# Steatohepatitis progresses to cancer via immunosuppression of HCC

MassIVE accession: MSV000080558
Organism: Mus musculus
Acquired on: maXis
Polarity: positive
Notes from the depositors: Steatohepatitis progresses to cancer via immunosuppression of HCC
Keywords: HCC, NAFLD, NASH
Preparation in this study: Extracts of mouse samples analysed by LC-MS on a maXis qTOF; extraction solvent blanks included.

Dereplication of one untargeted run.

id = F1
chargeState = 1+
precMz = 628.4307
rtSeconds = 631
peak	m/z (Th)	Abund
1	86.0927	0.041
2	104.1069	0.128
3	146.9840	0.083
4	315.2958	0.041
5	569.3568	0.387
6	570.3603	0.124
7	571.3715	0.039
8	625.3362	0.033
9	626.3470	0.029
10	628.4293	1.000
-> [M+Na]+ of LPC 24:1, C32H64NO7P.
Annotated peaks: 628.4293: precursor; 571.3715: C29H57NaO7P+; 569.3568: C29H55NaO7P+; 146.9840: C4H4O4P+; 104.1069: C5H14NO+

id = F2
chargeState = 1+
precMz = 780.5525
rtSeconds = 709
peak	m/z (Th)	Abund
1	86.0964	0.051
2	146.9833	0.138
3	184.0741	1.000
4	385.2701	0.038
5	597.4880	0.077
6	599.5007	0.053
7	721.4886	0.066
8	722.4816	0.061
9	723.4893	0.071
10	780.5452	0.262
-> Ion formula C42H80NNaO8P+; adduct and structure open. Class: Glycerophospholipids. Another ion of the same compound would help confirm this.
Annotated peaks: 780.5452: precursor; 599.5007: C37H68NaO4+; 86.0964: C5H12N+

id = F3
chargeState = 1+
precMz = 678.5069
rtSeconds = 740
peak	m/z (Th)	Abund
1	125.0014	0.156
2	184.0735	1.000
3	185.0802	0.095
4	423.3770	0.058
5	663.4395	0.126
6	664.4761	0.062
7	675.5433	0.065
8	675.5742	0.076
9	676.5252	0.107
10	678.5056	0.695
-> phosphatidylcholine; PC 28:0; C36H72NO8P; [M+H]+. Sum composition; the individual chains are not resolved.
Annotated peaks: 678.5056: precursor; 185.0802: C9H13O4+; 184.0735: C5H15NO4P+

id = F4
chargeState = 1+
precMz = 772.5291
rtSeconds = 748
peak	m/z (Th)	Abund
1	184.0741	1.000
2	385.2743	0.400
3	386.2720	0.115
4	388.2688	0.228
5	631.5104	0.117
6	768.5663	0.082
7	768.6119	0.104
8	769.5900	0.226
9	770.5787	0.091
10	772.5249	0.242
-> Ion formula C45H75NO7P+; adduct and structure open. Class: Glycerophospholipids.
Annotated peaks: 772.5249: precursor; 631.5104: C43H67O3+; 386.2720: C24H36NO3+; 184.0741: C5H15NO4P+

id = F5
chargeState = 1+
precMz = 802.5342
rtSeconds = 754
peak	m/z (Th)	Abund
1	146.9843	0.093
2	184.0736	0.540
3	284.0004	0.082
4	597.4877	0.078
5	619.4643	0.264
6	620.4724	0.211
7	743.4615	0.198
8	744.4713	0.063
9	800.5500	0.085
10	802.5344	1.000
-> Ion formula C44H78NNaO8P+; adduct and structure open. Class: Glycerophospholipids. Another ion of the same compound would help confirm this.
Annotated peaks: 802.5344: precursor; 744.4713: C41H70NaO8P+•; 743.4615: C41H69NaO8P+; 146.9843: C4H4O4P+

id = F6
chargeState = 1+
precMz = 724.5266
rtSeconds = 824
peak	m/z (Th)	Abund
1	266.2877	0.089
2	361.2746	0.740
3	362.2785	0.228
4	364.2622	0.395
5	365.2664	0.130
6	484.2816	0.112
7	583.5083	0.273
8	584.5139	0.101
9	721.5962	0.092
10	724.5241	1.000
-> Ion C41H75NO7P+, likely [M+H]+ of C41H74NO7P; structure open. Class: Glycerophospholipids.
Annotated peaks: 724.5241: precursor; 583.5083: C39H67O3+; 484.2816: C25H43NO6P+; 361.2746: C23H37O3+
